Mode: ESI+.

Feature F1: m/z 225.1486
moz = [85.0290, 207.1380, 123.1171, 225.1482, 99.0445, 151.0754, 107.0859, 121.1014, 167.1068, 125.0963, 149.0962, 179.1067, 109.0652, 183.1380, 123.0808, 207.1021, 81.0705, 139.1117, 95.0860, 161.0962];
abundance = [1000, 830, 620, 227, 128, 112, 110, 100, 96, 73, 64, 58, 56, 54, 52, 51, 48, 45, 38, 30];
ann = ["C4H5O2+", "C13H19O2+ (H2O lost)", "C9H15+", "precursor", "C5H7O2+", "C9H11O2+ (C4H10O lost)", "C8H11+", "", "C10H15O2+ (C3H6O lost)", "C8H13O+", "C10H13O+ (C3H8O2 lost)", "C11H15O2+ (C2H6O lost)", "C7H9O+", "C11H19O2+ (C2H2O lost)", "C8H11O+", "", "C6H9+", "C9H15O+ (C4H6O2 lost)", "", ""]
Annotation?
Ion C13H21O3+, likely [M+H]+ of C13H20O3; structure open. Confidence 0.96. tR 5.2 min.

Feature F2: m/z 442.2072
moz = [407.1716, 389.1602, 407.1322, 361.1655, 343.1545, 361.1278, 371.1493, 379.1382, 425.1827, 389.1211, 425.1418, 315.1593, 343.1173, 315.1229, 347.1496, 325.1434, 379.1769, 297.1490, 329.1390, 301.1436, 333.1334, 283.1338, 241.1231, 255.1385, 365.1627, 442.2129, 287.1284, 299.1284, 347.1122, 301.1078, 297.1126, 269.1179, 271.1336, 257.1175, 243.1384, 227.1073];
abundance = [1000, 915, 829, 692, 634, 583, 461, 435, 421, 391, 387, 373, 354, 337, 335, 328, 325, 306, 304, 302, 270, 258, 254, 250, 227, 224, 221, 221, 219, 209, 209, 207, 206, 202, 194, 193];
ann = ["C21H27O8+ (H2O + NH3 lost)", "C21H25O7+ (2 H2O + NH3 lost)", "", "C20H25O6+ (CH7NO3 lost)", "C20H23O5+ (CH9NO4 lost)", "", "C21H23O6+ (H9NO3 lost)", "", "C21H29O9+ (NH3 lost)", "", "", "C19H23O4+", "", "C18H19O5+", "C19H23O6+ (C2H9NO3 lost)", "", "C20H27O7+ (CH5NO2 lost)", "C19H21O3+", "C19H21O5+", "C18H21O4+", "", "C18H19O3+", "C16H17O2+", "", "", "precursor", "", "C18H19O4+", "", "", "C18H17O4+", "", "", "", "C16H19O2+", "C15H15O2+"]
Which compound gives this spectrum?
Ion C21H32NO9+, likely [M+NH4]+ of C21H28O9; structure open. Confidence 0.96. tR 5.2 min.

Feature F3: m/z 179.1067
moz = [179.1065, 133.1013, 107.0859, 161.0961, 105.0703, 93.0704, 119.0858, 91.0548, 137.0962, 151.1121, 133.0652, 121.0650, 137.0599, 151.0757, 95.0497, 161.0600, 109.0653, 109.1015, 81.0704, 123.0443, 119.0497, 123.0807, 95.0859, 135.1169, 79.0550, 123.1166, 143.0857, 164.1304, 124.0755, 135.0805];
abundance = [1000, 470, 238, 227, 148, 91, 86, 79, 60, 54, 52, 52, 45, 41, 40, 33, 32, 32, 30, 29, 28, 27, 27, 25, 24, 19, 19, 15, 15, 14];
ann = ["precursor", "", "C8H11+ (C3H4O2 lost)", "C11H13O+ (H2O lost)", "C8H9+ (C3H6O2 lost)", "C7H9+ (C4H6O2 lost)", "C9H11+ (C2H4O2 lost)", "C7H7+ (C4H8O2 lost)", "C9H13O+ (C2H2O lost)", "C10H15O+ (CO lost)", "C9H9O+ (C2H6O lost)", "C8H9O+ (C3H6O lost)", "C8H9O2+ (C3H6 lost)", "C9H11O2+ (C2H4 lost)", "C6H7O+ (C5H8O lost)", "", "C7H9O+ (C4H6O lost)", "C8H13+ (C3H2O2 lost)", "C6H9+ (C5H6O2 lost)", "C7H7O2+ (C4H8 lost)", "C8H7O+ (C3H8O lost)", "C8H11O+ (C3H4O lost)", "C7H11+ (C4H4O2 lost)", "C10H15+ (CO2 lost)", "C6H7+", "C9H15+ (C2O2 lost)", "", "", "", ""]
Best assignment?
Ion formula C11H15O2+; adduct and structure open. Confidence 1.00. tR 4.9 min.

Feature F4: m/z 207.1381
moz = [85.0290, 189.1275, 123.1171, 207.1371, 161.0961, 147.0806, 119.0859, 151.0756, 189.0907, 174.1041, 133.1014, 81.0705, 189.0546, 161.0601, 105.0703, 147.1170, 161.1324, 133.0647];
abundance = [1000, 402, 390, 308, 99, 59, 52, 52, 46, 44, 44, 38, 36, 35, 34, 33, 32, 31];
ann = ["C4H5O2+", "C13H17O+ (H2O lost)", "C9H15+ (C4H4O2 lost)", "precursor", "C11H13O+ (C2H6O lost)", "C10H11O+ (C3H8O lost)", "C9H11+ (C4H8O2 lost)", "C9H11O2+ (C4H8 lost)", "", "", "", "", "", "", "", "", "", ""]
Which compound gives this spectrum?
Ion formula C13H19O2+; adduct and structure open. Confidence 0.99. tR 5.2 min.

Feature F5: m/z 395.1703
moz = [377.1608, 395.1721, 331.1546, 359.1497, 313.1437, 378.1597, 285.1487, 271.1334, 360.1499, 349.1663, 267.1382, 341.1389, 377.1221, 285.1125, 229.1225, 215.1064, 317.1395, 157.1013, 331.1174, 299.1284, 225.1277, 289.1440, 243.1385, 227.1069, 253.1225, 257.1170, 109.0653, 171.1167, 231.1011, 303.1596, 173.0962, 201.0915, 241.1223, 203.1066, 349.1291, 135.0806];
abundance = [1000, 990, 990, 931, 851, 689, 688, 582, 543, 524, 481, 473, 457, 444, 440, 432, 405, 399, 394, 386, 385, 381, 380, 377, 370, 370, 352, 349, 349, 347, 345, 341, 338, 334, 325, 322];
ann = ["C20H25O7+ (H2O lost)", "precursor", "C19H23O5+ (CH2O2 + H2O lost)", "C20H23O6+ (2 H2O lost)", "C19H21O4+ (CH6O4 lost)", "", "C18H21O3+", "C17H19O3+", "", "C19H25O6+ (CH2O2 lost)", "C18H19O2+", "C20H21O5+ (3 H2O lost)", "", "C17H17O4+", "C15H17O2+", "", "C18H21O5+ (C2H6O3 lost)", "C12H13+", "", "C18H19O4+ (C2H8O4 lost)", "C16H17O+", "C17H21O4+", "C16H19O2+", "C15H15O2+", "C17H17O2+", "", "C7H9O+", "C13H15+", "", "C18H23O4+ (C2H4O4 lost)", "C12H13O+", "C13H13O2+", "C16H17O2+", "C13H15O2+", "C18H21O7+ (C2H6O lost)", "C9H11O+"]
What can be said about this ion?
Ion formula C20H27O8+; adduct and structure open. Class: Prenol lipids. Confidence 1.00. tR 5.1 min.

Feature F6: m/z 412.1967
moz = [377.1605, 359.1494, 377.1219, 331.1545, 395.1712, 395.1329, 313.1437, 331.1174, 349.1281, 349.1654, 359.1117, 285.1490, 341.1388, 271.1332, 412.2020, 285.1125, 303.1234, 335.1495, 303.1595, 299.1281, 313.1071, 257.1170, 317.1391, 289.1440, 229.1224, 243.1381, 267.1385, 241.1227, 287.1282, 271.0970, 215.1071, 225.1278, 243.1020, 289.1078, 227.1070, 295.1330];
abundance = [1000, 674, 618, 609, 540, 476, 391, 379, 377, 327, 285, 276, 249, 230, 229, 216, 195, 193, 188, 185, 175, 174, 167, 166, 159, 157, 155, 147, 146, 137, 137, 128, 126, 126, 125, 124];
ann = ["C20H25O7+ (H2O + NH3 lost)", "C20H23O6+ (2 H2O + NH3 lost)", "", "C19H23O5+ (CH7NO3 lost)", "C20H27O8+ (NH3 lost)", "", "C19H21O4+ (CH9NO4 lost)", "", "", "C19H25O6+ (CH5NO2 lost)", "", "C18H21O3+", "C20H21O5+ (H9NO3 lost)", "C17H19O3+", "precursor", "C17H17O4+", "C17H19O5+", "C18H23O6+ (C2H7NO2 lost)", "C18H23O4+", "C18H19O4+", "", "", "C18H21O5+ (C2H9NO3 lost)", "C17H21O4+", "C15H17O2+", "C16H19O2+", "C18H19O2+", "", "C17H19O4+", "", "C14H15O2+", "C16H17O+", "", "", "", ""]
What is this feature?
Ion C20H30NO8+, likely [M+NH4]+ of C20H26O8; structure open. Confidence 0.96. tR 4.9 min.

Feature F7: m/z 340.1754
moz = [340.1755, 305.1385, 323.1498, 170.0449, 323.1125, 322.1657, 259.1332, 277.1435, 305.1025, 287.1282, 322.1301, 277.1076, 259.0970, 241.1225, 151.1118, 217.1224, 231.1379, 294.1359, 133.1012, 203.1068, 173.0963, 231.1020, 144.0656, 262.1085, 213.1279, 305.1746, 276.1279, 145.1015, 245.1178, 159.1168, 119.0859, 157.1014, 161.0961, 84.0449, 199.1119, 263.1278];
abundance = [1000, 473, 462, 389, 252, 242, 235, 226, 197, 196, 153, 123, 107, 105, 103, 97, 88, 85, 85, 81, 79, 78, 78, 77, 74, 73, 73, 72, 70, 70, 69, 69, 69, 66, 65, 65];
ann = ["precursor", "C17H21O5+ (H2O + NH3 lost)", "C17H23O6+ (NH3 lost)", "C7H8NO4+", "", "C17H24NO5+ (H2O lost)", "C16H19O3+ (CH7NO3 lost)", "", "", "C17H19O4+ (2 H2O + NH3 lost)", "", "C15H17O5+ (C2H9NO lost)", "C15H15O4+ (C2H11NO2 lost)", "C16H17O2+ (CH9NO4 lost)", "C10H15O+", "C14H17O2+", "", "", "", "C13H15O2+", "C12H13O+", "C14H15O3+", "", "C14H16NO4+ (C3H10O2 lost)", "C15H17O+", "", "", "", "C15H17O3+ (C2H9NO3 lost)", "C12H15+", "C9H11+", "C12H13+", "C11H13O+", "", "C14H15O+", ""]
What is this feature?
Ion formula C17H26NO6+; adduct and structure open. Confidence 1.00. tR 4.9 min.

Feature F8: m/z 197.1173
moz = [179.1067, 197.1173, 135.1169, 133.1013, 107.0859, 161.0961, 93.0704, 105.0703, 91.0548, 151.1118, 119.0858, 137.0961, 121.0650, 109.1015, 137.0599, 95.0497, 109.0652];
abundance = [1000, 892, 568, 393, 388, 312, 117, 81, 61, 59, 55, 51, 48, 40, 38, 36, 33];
ann = ["C11H15O2+ (H2O lost)", "precursor", "C10H15+ (CH2O3 lost)", "", "C8H11+ (C3H6O3 lost)", "C11H13O+ (2 H2O lost)", "C7H9+", "C8H9+ (C3H8O3 lost)", "C7H7+", "C10H15O+ (CH2O2 lost)", "C9H11+ (C2H6O3 lost)", "C9H13O+ (C2H4O2 lost)", "C8H9O+ (C3H8O2 lost)", "C8H13+ (C3H4O3 lost)", "C8H9O2+ (C3H8O lost)", "C6H7O+", "C7H9O+ (C4H8O2 lost)"]
What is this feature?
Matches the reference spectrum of Loliolide. Formula C11H16O3, ion [M+H]+, structure CC1(C)CC(O)CC2(C)OC(=O)C=C12. Class: Benzofurans. tR 4.8 min.

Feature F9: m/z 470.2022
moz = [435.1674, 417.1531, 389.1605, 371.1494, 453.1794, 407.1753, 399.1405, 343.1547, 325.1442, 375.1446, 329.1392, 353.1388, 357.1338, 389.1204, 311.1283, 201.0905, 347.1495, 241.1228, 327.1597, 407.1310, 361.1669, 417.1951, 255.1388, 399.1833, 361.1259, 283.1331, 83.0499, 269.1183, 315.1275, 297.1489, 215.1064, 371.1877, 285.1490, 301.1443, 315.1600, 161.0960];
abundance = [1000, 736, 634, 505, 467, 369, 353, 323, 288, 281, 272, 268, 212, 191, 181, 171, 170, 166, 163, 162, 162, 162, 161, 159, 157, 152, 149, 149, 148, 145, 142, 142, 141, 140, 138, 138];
ann = ["C22H27O9+ (H2O + NH3 lost)", "", "C21H25O7+ (CH7NO3 lost)", "C21H23O6+ (CH9NO4 lost)", "", "", "", "C20H23O5+", "C20H21O4+", "C20H23O7+ (C2H9NO3 lost)", "C19H21O5+", "C21H21O5+", "C20H21O6+", "", "C19H19O4+", "", "C19H23O6+", "C16H17O2+", "C20H23O4+", "", "C20H25O6+", "", "C17H19O2+", "", "", "", "C5H7O+", "", "", "C19H21O3+", "", "", "C18H21O3+", "C18H21O4+", "C19H23O4+", "C11H13O+"]
What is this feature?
Ion C22H32NO10+, likely [M+NH4]+ of C22H28O10; structure open. Confidence 0.95. tR 5.1 min.

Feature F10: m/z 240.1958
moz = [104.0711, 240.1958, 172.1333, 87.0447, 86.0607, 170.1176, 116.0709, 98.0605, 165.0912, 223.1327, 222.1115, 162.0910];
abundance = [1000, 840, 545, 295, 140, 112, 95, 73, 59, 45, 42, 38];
ann = ["C4H10NO2+", "precursor", "C9H18NO2+ (C5H8 lost)", "C4H7O2+", "C4H8NO+", "C9H16NO2+ (C5H10 lost)", "C5H10NO2+", "C5H8NO+", "", "", "", ""]
Best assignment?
Ion C14H26NO2+, likely [M+H]+ of C14H25NO2; structure open. Confidence 0.92. tR 4.9 min.
Chance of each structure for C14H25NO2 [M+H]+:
- CC(C)=CCN(CC=C(C)C)CCCC(=O)O (in silico), p=0.11
- something else, p=0.89

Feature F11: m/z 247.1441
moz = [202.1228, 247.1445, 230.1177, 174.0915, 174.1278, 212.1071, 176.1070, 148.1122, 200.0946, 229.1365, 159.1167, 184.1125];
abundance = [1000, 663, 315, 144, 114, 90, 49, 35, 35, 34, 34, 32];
ann = ["C13H16NO+ (CH3NO lost)", "precursor", "C14H16NO2+ (NH3 lost)", "C11H12NO+ (C3H7NO lost)", "C12H16N+ (C2H3NO2 lost)", "C14H14NO+ (H2O + NH3 lost)", "C11H14NO+ (C3H5NO lost)", "", "", "", "", ""]
Which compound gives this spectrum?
Ion formula C14H19N2O2+; adduct and structure open. Confidence 1.00. tR 5.0 min.

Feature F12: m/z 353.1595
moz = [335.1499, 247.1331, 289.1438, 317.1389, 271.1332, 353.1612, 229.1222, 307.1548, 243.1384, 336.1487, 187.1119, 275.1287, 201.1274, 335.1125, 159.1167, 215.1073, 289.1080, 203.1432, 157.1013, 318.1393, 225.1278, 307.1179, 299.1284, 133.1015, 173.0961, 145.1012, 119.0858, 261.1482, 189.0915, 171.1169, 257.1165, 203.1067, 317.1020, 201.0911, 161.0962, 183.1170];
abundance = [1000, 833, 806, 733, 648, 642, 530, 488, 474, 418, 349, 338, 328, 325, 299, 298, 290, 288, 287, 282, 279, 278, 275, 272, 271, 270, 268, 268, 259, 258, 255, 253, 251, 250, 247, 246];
ann = ["C18H23O6+ (H2O lost)", "C15H19O3+", "C17H21O4+ (CH2O2 + H2O lost)", "C18H21O5+ (2 H2O lost)", "C17H19O3+ (CH6O4 lost)", "precursor", "", "C17H23O5+ (CH2O2 lost)", "C16H19O2+", "", "C13H15O+", "C16H19O4+ (C2H6O3 lost)", "C14H17O+", "", "C12H15+", "C14H15O2+", "C16H17O5+ (C2H8O2 lost)", "C14H19O+", "C12H13+", "", "C16H17O+", "C16H19O6+ (C2H6O lost)", "C18H19O4+ (3 H2O lost)", "", "C12H13O+", "", "C9H11+", "", "C12H13O2+", "C13H15+", "", "C13H15O2+", "", "C13H13O2+", "C11H13O+", "C14H15+"]
Best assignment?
Ion formula C18H25O7+; adduct and structure open. Confidence 1.00. tR 5.1 min.

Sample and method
Source given for the study: environmental samples
MS platform: Q Exactive
Preparation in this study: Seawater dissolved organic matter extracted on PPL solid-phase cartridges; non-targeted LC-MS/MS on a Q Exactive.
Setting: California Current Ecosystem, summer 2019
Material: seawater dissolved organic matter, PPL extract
Extract: PPL solid-phase extraction
Dataset: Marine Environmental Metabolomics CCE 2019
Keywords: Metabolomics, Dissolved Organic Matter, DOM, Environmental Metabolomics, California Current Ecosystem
